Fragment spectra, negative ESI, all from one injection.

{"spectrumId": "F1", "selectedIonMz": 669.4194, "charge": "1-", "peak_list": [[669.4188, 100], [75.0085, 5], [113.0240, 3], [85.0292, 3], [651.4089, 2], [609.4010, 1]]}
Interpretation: Composition C36H61O11-; not identified further. Confidence 0.99. RT = 3.8 min Collision energy 30.
Peak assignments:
669.4188 = C36H61O11- precursor
651.4089 = C36H59O10- loss of H2O
113.0240 = C5H5O3-
85.0292 = C4H5O2-
75.0085 = C2H3O3-

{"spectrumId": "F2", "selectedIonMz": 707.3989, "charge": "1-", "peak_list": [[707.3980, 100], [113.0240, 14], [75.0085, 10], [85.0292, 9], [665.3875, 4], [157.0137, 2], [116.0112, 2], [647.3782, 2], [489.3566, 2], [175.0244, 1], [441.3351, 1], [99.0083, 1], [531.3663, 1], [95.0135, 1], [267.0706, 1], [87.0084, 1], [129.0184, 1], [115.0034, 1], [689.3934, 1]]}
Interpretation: Composition C38H59O12-; not identified further. Confidence 0.99. RT = 3.9 min Collision energy 30.
Peak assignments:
707.3980 = C38H59O12- precursor
665.3875 = C36H57O11- loss of C2H2O
647.3782 = C36H55O10- loss of C2H4O2
531.3663 = C32H51O6-
489.3566 = C30H49O5-
441.3351 = C29H45O3-
267.0706 = C9H15O9-
175.0244 = C6H7O6-
157.0137 = C6H5O5-
129.0184 = C5H5O4-
115.0034 = C4H3O4-
113.0240 = C5H5O3-
99.0083 = C4H3O3-
95.0135 = C5H3O2-
87.0084 = C3H3O3-
85.0292 = C4H5O2-
75.0085 = C2H3O3-

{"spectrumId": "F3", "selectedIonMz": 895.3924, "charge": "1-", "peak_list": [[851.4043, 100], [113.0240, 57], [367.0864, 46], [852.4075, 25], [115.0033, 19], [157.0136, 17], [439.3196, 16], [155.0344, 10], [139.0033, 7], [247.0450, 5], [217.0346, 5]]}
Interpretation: C44H63O19-; most likely C44H64O19 as [M-H]-. No structure assigned. Confidence 0.94. RT = 3.9 min Collision energy 30.
Peak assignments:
851.4043 = C43H63O17- loss of CO2
439.3196 = C29H43O3-
367.0864 = C13H19O12-
247.0450 = C9H11O8-
217.0346 = C8H9O7-
157.0136 = C6H5O5-
155.0344 = C7H7O4-
115.0033 = C4H3O4-
113.0240 = C5H5O3-

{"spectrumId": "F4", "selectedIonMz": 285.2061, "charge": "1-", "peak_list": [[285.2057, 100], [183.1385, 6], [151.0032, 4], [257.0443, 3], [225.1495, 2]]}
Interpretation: Composition C16H29O4-; not identified further. Confidence 0.97. RT = 3.9 min Collision energy 30.
Peak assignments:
285.2057 = C16H29O4- precursor
225.1495 = C13H21O3- loss of C3H8O
183.1385 = C11H19O2-

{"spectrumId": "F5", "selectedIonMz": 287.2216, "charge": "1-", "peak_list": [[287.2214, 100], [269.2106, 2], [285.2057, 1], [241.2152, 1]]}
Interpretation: Composition C16H31O4-; not identified further. Class: Fatty Acyls. Confidence 1.00. RT = 3.9 min Collision energy 30.
Peak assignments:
287.2214 = C16H31O4- precursor
269.2106 = C16H29O3- loss of H2O

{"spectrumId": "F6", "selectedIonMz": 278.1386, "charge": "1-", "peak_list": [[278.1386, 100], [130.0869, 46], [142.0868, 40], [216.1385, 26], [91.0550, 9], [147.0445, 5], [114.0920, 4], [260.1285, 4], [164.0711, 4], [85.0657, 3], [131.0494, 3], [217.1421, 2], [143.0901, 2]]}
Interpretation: C15H20NO4-; most likely C15H21NO4 as [M-H]-. No structure assigned. Class: Carboxylic acids and derivatives. Confidence 0.99. RT = 3.9 min Collision energy 30.
Ranked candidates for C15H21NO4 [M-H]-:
CC(C)CC(NC(=O)C(O)Cc1ccccc1)C(=O)O (in silico), p=0.08
CC(C)CC(O)C(=O)NC(Cc1ccccc1)C(=O)O, p=0.05
CC(C)C(C(=O)O)N(C)C(=O)C(O)Cc1ccccc1, p=0.04
CCC(C)C(NC(=O)C(O)Cc1ccccc1)C(=O)O (in silico), p=0.04
something else, p=0.79
Peak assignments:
278.1386 = C15H20NO4- precursor
260.1285 = C15H18NO3- loss of H2O
216.1385 = C14H18NO- loss of CH2O3
164.0711 = C9H10NO2-
147.0445 = C9H7O2-
142.0868 = C7H12NO2-
131.0494 = C9H7O-
130.0869 = C6H12NO2-
114.0920 = C6H12NO-
91.0550 = C7H7-
85.0657 = C5H9O-

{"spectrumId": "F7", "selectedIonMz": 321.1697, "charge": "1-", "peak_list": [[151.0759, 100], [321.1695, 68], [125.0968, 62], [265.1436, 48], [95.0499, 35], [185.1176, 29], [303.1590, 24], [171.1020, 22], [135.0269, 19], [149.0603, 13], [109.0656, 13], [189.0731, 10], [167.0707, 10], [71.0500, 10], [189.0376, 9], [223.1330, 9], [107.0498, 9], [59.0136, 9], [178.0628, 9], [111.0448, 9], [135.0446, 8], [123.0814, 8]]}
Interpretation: C18H25O5-; most likely C18H26O5 as [M-H]-. No structure assigned. Confidence 0.98. RT = 3.9 min Collision energy 30.
Peak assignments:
321.1695 = C18H25O5- precursor
303.1590 = C18H23O4- loss of H2O
265.1436 = C15H21O4- loss of C3H4O
223.1330 = C13H19O3- loss of C5H6O2
185.1176 = C10H17O3-
171.1020 = C9H15O3-
167.0707 = C9H11O3-
151.0759 = C9H11O2-
149.0603 = C9H9O2-
135.0446 = C8H7O2-
125.0968 = C8H13O-
123.0814 = C8H11O-
111.0448 = C6H7O2-
109.0656 = C7H9O-
107.0498 = C7H7O-
95.0499 = C6H7O-
71.0500 = C4H7O-
59.0136 = C2H3O2-

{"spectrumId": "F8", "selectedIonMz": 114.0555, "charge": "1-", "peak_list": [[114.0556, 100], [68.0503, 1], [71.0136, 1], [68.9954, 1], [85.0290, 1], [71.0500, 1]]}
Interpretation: Composition C5H8NO2-; not identified further. Confidence 1.00. RT = 3.9 min Collision energy 30.
Peak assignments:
114.0556 = C5H8NO2- precursor
85.0290 = C4H5O2- loss of CH3N
71.0500 = C4H7O- loss of HNCO
71.0136 = C3H3O2- loss of C2H5N
68.0503 = C4H6N- loss of CH2O2

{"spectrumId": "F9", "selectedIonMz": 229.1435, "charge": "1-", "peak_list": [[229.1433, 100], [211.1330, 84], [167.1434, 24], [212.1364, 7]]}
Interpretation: Composition C12H21O4-; not identified further. Class: Fatty Acyls. Confidence 1.00. RT = 3.9 min Collision energy 30.
Peak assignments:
229.1433 = C12H21O4- precursor
211.1330 = C12H19O3- loss of H2O
167.1434 = C11H19O- loss of CH2O3

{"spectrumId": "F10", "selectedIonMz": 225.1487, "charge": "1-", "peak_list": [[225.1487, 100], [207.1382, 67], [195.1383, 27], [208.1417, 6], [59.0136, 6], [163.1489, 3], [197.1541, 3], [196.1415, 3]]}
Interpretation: Composition C13H21O3-; not identified further. Class: Fatty Acyls. Confidence 1.00. RT = 3.9 min Collision energy 30.
Peak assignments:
225.1487 = C13H21O3- precursor
207.1382 = C13H19O2- loss of H2O
197.1541 = C12H21O2- loss of CO
195.1383 = C12H19O2- loss of CH2O
163.1489 = C12H19- loss of CH2O3
59.0136 = C2H3O2-

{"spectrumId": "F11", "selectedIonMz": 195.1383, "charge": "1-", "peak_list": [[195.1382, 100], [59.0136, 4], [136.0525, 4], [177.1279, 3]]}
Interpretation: C12H19O2-; most likely C12H20O2 as [M-H]-. No structure assigned. Confidence 0.99. RT = 3.9 min Collision energy 30.
Peak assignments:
195.1382 = C12H19O2- precursor
177.1279 = C12H17O- loss of H2O
59.0136 = C2H3O2-

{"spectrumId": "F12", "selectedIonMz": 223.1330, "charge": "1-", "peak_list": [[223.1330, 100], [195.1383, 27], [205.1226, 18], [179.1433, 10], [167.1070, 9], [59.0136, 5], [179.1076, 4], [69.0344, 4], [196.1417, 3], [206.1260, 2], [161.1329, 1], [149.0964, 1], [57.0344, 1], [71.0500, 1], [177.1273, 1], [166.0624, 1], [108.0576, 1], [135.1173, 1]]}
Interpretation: Composition C13H19O3-; not identified further. Class: Fatty Acyls. Confidence 1.00. RT = 3.9 min Collision energy 30.
Peak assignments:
223.1330 = C13H19O3- precursor
205.1226 = C13H17O2- loss of H2O
195.1383 = C12H19O2- loss of CO
179.1433 = C12H19O- loss of CO2
179.1076 = C11H15O2- loss of C2H4O
177.1273 = C12H17O- loss of CH2O2
167.1070 = C10H15O2- loss of C3H4O
161.1329 = C12H17- loss of CH2O3
149.0964 = C10H13O- loss of C3H6O2
135.1173 = C10H15- loss of C3H4O3
71.0500 = C4H7O-
69.0344 = C4H5O-
59.0136 = C2H3O2-
57.0344 = C3H5O-

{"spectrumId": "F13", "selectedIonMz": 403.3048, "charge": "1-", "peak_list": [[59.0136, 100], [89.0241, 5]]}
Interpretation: Best ion formula, uncertain: C22H43O6-. Confidence 0.68. RT = 3.9 min Collision energy 30.
Peak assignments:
89.0241 = C3H5O3-
59.0136 = C2H3O2-

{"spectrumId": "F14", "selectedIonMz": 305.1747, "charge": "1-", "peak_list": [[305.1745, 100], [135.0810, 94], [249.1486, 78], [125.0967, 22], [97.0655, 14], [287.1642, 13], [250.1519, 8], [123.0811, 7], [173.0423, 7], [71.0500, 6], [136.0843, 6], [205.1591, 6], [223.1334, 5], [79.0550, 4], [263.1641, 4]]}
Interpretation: Composition C18H25O4-; not identified further. Confidence 1.00. RT = 3.9 min Collision energy 30.
Peak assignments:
305.1745 = C18H25O4- precursor
287.1642 = C18H23O3- loss of H2O
263.1641 = C16H23O3- loss of C2H2O
249.1486 = C15H21O3- loss of C3H4O
223.1334 = C13H19O3- loss of C5H6O
205.1591 = C14H21O-
135.0810 = C9H11O-
125.0967 = C8H13O-
123.0811 = C8H11O-
97.0655 = C6H9O-
79.0550 = C6H7-
71.0500 = C4H7O-

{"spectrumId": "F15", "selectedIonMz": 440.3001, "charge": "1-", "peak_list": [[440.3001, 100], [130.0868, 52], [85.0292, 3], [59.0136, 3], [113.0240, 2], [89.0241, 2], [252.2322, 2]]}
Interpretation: C24H42NO6-; most likely C24H43NO6 as [M-H]-. No structure assigned. Confidence 0.98. RT = 3.9 min Collision energy 30.
Peak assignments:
440.3001 = C24H42NO6- precursor
252.2322 = C16H30NO-
130.0868 = C6H12NO2-
113.0240 = C5H5O3-
89.0241 = C3H5O3-
85.0292 = C4H5O2-
59.0136 = C2H3O2-

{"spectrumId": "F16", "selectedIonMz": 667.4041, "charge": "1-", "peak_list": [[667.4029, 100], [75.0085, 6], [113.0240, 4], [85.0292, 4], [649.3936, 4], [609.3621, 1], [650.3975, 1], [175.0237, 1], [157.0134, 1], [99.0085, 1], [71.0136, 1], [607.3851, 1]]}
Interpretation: C36H59O11-; most likely C36H60O11 as [M-H]-. No structure assigned. Confidence 0.94. RT = 3.9 min Collision energy 30.
Peak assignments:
667.4029 = C36H59O11- precursor
649.3936 = C36H57O10- loss of H2O
609.3621 = C33H53O10- loss of C3H6O
175.0237 = C6H7O6-
157.0134 = C6H5O5-
113.0240 = C5H5O3-
99.0085 = C4H3O3-
85.0292 = C4H5O2-
75.0085 = C2H3O3-
71.0136 = C3H3O2-

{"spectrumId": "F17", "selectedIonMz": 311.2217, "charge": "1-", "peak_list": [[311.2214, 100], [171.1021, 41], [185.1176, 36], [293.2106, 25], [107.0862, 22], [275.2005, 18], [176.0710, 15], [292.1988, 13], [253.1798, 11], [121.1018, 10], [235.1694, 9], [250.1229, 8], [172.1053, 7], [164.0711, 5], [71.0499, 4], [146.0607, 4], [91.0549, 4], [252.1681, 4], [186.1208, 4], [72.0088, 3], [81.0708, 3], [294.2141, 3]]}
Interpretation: Composition C18H31O4-; not identified further. Confidence 0.99. RT = 3.9 min Collision energy 30.
Peak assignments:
311.2214 = C18H31O4- precursor
293.2106 = C18H29O3- loss of H2O
275.2005 = C18H27O2- loss of 2 H2O
253.1798 = C15H25O3- loss of C3H6O
235.1694 = C15H23O2- loss of C3H8O2
185.1176 = C10H17O3-
171.1021 = C9H15O3-
121.1018 = C9H13-
107.0862 = C8H11-
91.0549 = C7H7-
81.0708 = C6H9-
71.0499 = C4H7O-

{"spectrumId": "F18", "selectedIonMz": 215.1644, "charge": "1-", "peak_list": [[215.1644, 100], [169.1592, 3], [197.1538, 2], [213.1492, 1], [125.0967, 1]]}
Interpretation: Composition C12H23O3-; not identified further. Confidence 1.00. RT = 4.0 min Collision energy 30.
Peak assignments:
215.1644 = C12H23O3- precursor
197.1538 = C12H21O2- loss of H2O
169.1592 = C11H21O- loss of CH2O2
125.0967 = C8H13O- loss of C4H10O2

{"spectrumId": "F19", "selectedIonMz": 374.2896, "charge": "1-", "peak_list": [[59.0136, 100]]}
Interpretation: Composition C20H40NO5-; not identified further. Confidence 0.98. RT = 4.0 min Collision energy 30.
Peak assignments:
59.0136 = C2H3O2-

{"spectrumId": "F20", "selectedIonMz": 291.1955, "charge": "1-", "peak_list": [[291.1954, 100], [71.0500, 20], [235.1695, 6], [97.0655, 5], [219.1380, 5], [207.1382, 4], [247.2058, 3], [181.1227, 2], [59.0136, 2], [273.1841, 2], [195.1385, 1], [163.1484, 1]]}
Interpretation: Composition C18H27O3-; not identified further. Class: Fatty Acyls. Confidence 1.00. RT = 4.0 min Collision energy 30.
Peak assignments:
291.1954 = C18H27O3- precursor
273.1841 = C18H25O2- loss of H2O
247.2058 = C17H27O- loss of CO2
235.1695 = C15H23O2- loss of C3H4O
219.1380 = C14H19O2- loss of C4H8O
207.1382 = C13H19O2- loss of C5H8O
195.1385 = C12H19O2- loss of C6H8O
181.1227 = C11H17O2-
163.1484 = C12H19-
97.0655 = C6H9O-
71.0500 = C4H7O-
59.0136 = C2H3O2-

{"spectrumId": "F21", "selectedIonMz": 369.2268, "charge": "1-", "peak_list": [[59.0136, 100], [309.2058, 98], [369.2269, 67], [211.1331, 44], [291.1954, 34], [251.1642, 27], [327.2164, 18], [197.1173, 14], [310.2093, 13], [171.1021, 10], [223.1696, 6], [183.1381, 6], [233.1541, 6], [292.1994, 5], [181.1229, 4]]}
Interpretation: Composition C20H33O6-; not identified further. Confidence 1.00. RT = 4.0 min Collision energy 30.
Peak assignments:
369.2269 = C20H33O6- precursor
327.2164 = C18H31O5- loss of C2H2O
309.2058 = C18H29O4- loss of C2H4O2
291.1954 = C18H27O3- loss of C2H6O3
251.1642 = C15H23O3-
233.1541 = C15H21O2-
223.1696 = C14H23O2-
211.1331 = C12H19O3-
197.1173 = C11H17O3-
183.1381 = C11H19O2-
181.1229 = C11H17O2-
171.1021 = C9H15O3-
59.0136 = C2H3O2-

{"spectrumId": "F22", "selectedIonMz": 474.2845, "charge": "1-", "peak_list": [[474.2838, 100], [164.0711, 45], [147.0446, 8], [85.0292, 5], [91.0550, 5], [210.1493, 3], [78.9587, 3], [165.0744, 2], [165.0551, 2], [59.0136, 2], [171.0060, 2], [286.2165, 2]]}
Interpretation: C27H40NO6-; most likely C27H41NO6 as [M-H]-. No structure assigned. Class: Carboxylic acids and derivatives. Confidence 0.92. RT = 4.0 min Collision energy 30.
Peak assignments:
474.2838 = C27H40NO6- precursor
286.2165 = C19H28NO-
210.1493 = C12H20NO2-
165.0551 = C9H9O3-
164.0711 = C9H10NO2-
147.0446 = C9H7O2-
91.0550 = C7H7-
85.0292 = C4H5O2-
59.0136 = C2H3O2-

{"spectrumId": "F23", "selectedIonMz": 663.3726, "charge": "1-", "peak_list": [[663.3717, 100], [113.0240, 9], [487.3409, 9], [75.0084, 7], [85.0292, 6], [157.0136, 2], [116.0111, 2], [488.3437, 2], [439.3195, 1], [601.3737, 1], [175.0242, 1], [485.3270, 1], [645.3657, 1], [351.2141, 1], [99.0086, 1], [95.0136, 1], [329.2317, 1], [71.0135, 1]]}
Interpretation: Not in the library, but it fragments like Olean-12-en-28-oic acid, 3-(beta-D-glucopyranuronosyloxy)-23-hydroxy-, (3beta,5xi,9xi,18xi)- (CC1(C)CCC2(C(=O)O)CCC3(C)C(=CCC4C5(C)CCC(OC6OC(C(=O)O)C(O)C(O)C6O)C(C)(CO)C5CCC43C)C2C1) offset by +15.9949 = +O. Ion C36H55O11-, neutral C36H56O11. Most simply an extra oxygen (hydroxylated or oxidized form), position undetermined. The link is tentative. RT = 4.0 min Collision energy 30.
Peak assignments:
663.3717 = C36H55O11- precursor
487.3409 = C30H47O5-
439.3195 = C29H43O3-
175.0242 = C6H7O6-
157.0136 = C6H5O5-
113.0240 = C5H5O3-
99.0086 = C4H3O3-
85.0292 = C4H5O2-
75.0084 = C2H3O3-
71.0135 = C3H3O2-

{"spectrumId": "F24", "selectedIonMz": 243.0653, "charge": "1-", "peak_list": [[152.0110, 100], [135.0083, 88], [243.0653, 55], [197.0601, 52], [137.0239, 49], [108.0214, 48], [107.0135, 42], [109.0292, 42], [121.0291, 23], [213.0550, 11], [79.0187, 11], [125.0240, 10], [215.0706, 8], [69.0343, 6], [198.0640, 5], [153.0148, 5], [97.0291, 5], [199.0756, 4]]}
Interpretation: Composition C14H11O4-; not identified further. Class: Benzene and substituted derivatives. Confidence 1.00. RT = 4.0 min Collision energy 30.
Peak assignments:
243.0653 = C14H11O4- precursor
215.0706 = C13H11O3- loss of CO
213.0550 = C13H9O3- loss of CH2O
199.0756 = C13H11O2- loss of CO2
197.0601 = C13H9O2- loss of CH2O2
152.0110 = C7H4O4-•
137.0239 = C7H5O3-
125.0240 = C6H5O3-
121.0291 = C7H5O2-
109.0292 = C6H5O2-
108.0214 = C6H4O2-•
97.0291 = C5H5O2-
79.0187 = C5H3O-
69.0343 = C4H5O-

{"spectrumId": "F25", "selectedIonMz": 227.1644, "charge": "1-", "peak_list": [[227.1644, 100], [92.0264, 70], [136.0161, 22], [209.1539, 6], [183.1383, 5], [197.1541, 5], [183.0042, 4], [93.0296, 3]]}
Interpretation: C13H23O3-; most likely C13H24O3 as [M-H]-. No structure assigned. Confidence 0.96. RT = 4.0 min Collision energy 30.
Peak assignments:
227.1644 = C13H23O3- precursor
209.1539 = C13H21O2- loss of H2O
197.1541 = C12H21O2- loss of CH2O
183.1383 = C11H19O2- loss of C2H4O
92.0264 = C6H4O-•

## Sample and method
Sample origin: Medicago sativa (alfalfa silage)
Mass spectrometer: Thermo Orbitrap Exploris 120
Run details: treatment: Lactiplantibacillus plantarum BX62 inoculation; material: alfalfa silage; method: negative mode; sample source: BX62 Silage; factor: BX62 inoculation
Dataset: Silage-derived flavonoids reprogram rumen microbiota to improve milk fat synthesis via rumen-mammary gland axis
